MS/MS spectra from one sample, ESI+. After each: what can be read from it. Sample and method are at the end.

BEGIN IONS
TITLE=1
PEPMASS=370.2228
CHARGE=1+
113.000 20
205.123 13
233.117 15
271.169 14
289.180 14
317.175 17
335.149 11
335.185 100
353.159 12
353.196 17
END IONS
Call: Likely formula C19H28O6 ([M+NH4]+, ion C19H32NO6+). tR 453 s.
Assigned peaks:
- 353.196: C19H29O6+
- 335.185: C19H27O5+
- 317.175: C19H25O4+
- 289.180: C18H25O3+
- 271.169: C18H23O2+
- 205.123: C13H17O2+

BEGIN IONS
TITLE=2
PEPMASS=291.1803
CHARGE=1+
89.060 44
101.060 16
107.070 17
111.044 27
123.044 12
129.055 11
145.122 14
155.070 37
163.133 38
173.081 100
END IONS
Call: Likely formula C14H26O6 ([M+H]+, ion C14H27O6+). tR 461 s.
Assigned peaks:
- 173.081: C8H13O4+
- 163.133: C8H19O3+
- 155.070: C8H11O3+
- 145.122: C8H17O2+
- 129.055: C6H9O3+
- 123.044: C7H7O2+
- 111.044: C6H7O2+
- 107.070: C4H11O3+
- 101.060: C5H9O2+
- 89.060: C4H9O2+
Chance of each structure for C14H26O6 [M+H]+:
- 6-[2-(2-butoxyethoxy)ethoxy]-6-oxohexanoic acid, CCCCOCCOCCOC(=O)CCCCC(=O)O (46%)
- something else (54%)

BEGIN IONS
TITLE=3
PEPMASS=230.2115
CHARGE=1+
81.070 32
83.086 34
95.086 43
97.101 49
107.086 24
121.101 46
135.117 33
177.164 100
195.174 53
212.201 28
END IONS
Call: The ion is C13H28NO2+. Class: Fatty Acyls. tR 457 s.
Assigned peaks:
- 212.201: C13H26NO+
- 195.174: C13H23O+
- 177.164: C13H21+
- 135.117: C10H15+
- 121.101: C9H13+
- 107.086: C8H11+
- 97.101: C7H13+
- 95.086: C7H11+
- 83.086: C6H11+
- 81.070: C6H9+

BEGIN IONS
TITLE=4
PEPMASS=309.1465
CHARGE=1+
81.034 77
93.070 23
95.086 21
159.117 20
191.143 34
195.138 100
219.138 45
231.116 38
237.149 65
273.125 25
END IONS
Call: The ion is C18H22NaO3+. Another ion of the same compound would help confirm this. tR 455 s.
Assigned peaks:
- 237.149: C14H21O3+
- 219.138: C14H19O2+
- 195.138: C12H19O2+
- 191.143: C13H19O+
- 159.117: C12H15+
- 95.086: C7H11+
- 93.070: C7H9+
- 81.034: C5H5O+

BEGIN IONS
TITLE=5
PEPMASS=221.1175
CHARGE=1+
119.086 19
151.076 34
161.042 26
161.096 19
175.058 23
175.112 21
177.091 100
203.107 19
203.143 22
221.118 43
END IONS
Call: The ion is C13H17O3+. tR 447 s.
Assigned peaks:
- 221.118: precursor
- 203.107: C13H15O2+
- 177.091: C11H13O2+
- 175.112: C12H15O+
- 161.096: C11H13O+
- 151.076: C9H11O2+
- 119.086: C9H11+

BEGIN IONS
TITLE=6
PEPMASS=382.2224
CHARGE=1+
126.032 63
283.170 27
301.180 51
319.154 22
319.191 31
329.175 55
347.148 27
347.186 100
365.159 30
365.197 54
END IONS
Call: Likely formula C20H28O6 ([M+NH4]+, ion C20H32NO6+). tR 459 s.
Assigned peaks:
- 365.197: C20H29O6+
- 347.186: C20H27O5+
- 329.175: C20H25O4+
- 319.191: C19H27O4+
- 319.154: C18H23O5+
- 301.180: C19H25O3+
- 283.170: C19H23O2+
- 126.032: C6H6O3+•

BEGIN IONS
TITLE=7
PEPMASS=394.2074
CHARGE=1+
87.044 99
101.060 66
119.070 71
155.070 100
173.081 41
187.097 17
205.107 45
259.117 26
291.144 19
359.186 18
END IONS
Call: Likely formula C17H28O9 ([M+NH4]+, ion C17H32NO9+). Class: Carboxylic acids and derivatives. tR 459 s.
Assigned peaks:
- 291.144: C13H23O7+
- 259.117: C12H19O6+
- 205.107: C9H17O5+
- 187.097: C9H15O4+
- 173.081: C8H13O4+
- 155.070: C8H11O3+
- 119.070: C5H11O3+
- 101.060: C5H9O2+
- 87.044: C4H7O2+

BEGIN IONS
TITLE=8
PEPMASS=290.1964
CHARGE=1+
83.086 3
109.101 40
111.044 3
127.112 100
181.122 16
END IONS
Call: The ion is C14H28NO5+. tR 448 s.
Assigned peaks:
- 181.122: C11H17O2+
- 127.112: C8H15O+
- 109.101: C8H13+

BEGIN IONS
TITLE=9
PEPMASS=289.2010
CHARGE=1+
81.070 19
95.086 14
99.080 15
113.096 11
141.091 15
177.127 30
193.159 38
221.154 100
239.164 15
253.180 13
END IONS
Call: Likely formula C15H28O5 ([M+H]+, ion C15H29O5+). tR 465 s.
Assigned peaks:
- 253.180: C15H25O3+
- 239.164: C14H23O3+
- 221.154: C14H21O2+
- 193.159: C13H21O+
- 177.127: C12H17O+
- 141.091: C8H13O2+
- 113.096: C7H13O+
- 99.080: C6H11O+
- 95.086: C7H11+
- 81.070: C6H9+

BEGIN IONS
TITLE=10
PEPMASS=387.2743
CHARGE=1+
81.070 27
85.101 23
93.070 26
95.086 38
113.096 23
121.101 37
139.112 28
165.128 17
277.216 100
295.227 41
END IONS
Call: The ion is C21H39O6+. tR 456 s.
Assigned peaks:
- 295.227: C18H31O3+
- 277.216: C18H29O2+
- 165.128: C11H17O+
- 139.112: C9H15O+
- 121.101: C9H13+
- 113.096: C7H13O+
- 95.086: C7H11+
- 93.070: C7H9+
- 85.101: C6H13+
- 81.070: C6H9+

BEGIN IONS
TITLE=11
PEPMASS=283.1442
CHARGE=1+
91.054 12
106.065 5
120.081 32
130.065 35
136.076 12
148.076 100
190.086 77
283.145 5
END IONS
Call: Likely formula C17H18N2O2 ([M+H]+, ion C17H19N2O2+). tR 457 s.
Assigned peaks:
- 283.145: precursor
- 190.086: C11H12NO2+
- 148.076: C9H10NO+
- 136.076: C8H10NO+
- 130.065: C9H8N+
- 120.081: C8H10N+
- 106.065: C7H8N+
- 91.054: C7H7+
Chance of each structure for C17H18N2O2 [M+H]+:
- N-phenyl-3-[(2-phenylacetyl)amino]propanamide, O=C(Cc1ccccc1)NCCC(=O)Nc1ccccc1 (6%)
- Nc1ccccc1C(=O)CCNC(=O)Cc1ccccc1 (in silico) (4%)
- something else (90%)

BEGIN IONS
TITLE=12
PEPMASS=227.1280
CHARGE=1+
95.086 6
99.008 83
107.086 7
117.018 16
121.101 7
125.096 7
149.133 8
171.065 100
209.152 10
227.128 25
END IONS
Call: The ion is C12H19O4+. tR 462 s.
Assigned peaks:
- 227.128: precursor
- 171.065: C8H11O4+
- 149.133: C11H17+
- 125.096: C8H13O+
- 121.101: C9H13+
- 117.018: C4H5O4+
- 107.086: C8H11+
- 99.008: C4H3O3+
- 95.086: C7H11+

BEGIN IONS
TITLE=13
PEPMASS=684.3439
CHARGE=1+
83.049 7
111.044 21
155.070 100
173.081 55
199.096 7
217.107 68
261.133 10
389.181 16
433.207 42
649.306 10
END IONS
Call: The ion is C30H54NO16+. Class: Carboxylic acids and derivatives. tR 456 s.
Assigned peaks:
- 649.306: C30H49O15+
- 433.207: C20H33O10+
- 389.181: C18H29O9+
- 261.133: C12H21O6+
- 217.107: C10H17O5+
- 173.081: C8H13O4+
- 155.070: C8H11O3+
- 111.044: C6H7O2+
- 83.049: C5H7O+

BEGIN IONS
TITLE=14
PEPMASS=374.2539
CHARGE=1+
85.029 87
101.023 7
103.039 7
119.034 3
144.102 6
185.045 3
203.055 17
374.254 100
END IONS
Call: [M+H]+ of CAR 12:1;O2, C19H35NO6 (rule-based lipid annotation). The places of the oxygens and of any double bond are not determined. tR 461 s.
Assigned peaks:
- 374.254: precursor
- 203.055: C8H11O6+
- 144.102: C7H14NO2+
- 103.039: C4H7O3+
- 101.023: C4H5O3+
- 85.029: C4H5O2+

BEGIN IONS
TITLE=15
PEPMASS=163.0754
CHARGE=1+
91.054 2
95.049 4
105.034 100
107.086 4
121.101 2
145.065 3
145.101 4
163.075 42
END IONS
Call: The ion is C10H11O2+. tR 464 s.
Assigned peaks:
- 163.075: precursor
- 105.034: C7H5O+

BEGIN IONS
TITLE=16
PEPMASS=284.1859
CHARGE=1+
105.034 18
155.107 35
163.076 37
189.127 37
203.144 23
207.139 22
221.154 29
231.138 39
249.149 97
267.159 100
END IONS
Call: Likely formula C15H22O4 ([M+NH4]+, ion C15H26NO4+). tR 462 s.
Assigned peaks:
- 267.159: C15H23O4+
- 249.149: C15H21O3+
- 231.138: C15H19O2+
- 221.154: C14H21O2+
- 207.139: C13H19O2+
- 203.144: C14H19O+
- 189.127: C13H17O+
- 155.107: C9H15O2+
- 105.034: C7H5O+

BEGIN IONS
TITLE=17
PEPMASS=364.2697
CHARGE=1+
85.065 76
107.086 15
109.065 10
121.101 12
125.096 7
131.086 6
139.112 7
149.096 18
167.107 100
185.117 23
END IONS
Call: Likely formula C18H34O6 ([M+NH4]+, ion C18H38NO6+). tR 449 s.
Assigned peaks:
- 185.117: C10H17O3+
- 167.107: C10H15O2+
- 149.096: C10H13O+
- 139.112: C9H15O+
- 131.086: C10H11+
- 125.096: C8H13O+
- 121.101: C9H13+
- 109.065: C7H9O+
- 107.086: C8H11+
- 85.065: C5H9O+

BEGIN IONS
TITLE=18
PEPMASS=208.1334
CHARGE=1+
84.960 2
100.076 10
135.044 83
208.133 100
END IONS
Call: The ion is C12H18NO2+. Class: Benzene and substituted derivatives. tR 447 s.
Assigned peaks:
- 208.133: precursor
- 135.044: C8H7O2+
- 100.076: C5H10NO+

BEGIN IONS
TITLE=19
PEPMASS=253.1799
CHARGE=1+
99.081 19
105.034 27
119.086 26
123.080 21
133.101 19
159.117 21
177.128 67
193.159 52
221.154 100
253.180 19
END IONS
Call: Likely formula C15H24O3 ([M+H]+, ion C15H25O3+). tR 465 s.
Assigned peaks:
- 253.180: precursor
- 221.154: C14H21O2+
- 193.159: C13H21O+
- 177.128: C12H17O+
- 159.117: C12H15+
- 133.101: C10H13+
- 123.080: C8H11O+
- 119.086: C9H11+
- 105.034: C7H5O+
- 99.081: C6H11O+

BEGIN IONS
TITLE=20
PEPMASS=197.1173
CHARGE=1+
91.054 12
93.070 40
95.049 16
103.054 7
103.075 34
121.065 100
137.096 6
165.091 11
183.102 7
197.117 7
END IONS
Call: The ion is C11H17O3+. tR 451 s.
Assigned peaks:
- 197.117: precursor
- 183.102: C10H15O3+
- 165.091: C10H13O2+
- 137.096: C9H13O+
- 121.065: C8H9O+
- 103.075: C5H11O2+
- 103.054: C8H7+
- 95.049: C6H7O+
- 93.070: C7H9+
- 91.054: C7H7+

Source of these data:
Source given for the study: environmental samples
MS platform: Q Exactive
Preparation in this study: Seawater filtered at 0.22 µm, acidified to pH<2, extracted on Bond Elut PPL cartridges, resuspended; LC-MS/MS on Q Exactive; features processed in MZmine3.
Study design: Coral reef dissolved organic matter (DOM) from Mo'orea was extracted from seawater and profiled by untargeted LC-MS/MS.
Setting: coral reef, Mo'orea
Material: seawater DOM (PPL extract)
Method: Q Exactive LC-MS/MS, PPL extract
Title: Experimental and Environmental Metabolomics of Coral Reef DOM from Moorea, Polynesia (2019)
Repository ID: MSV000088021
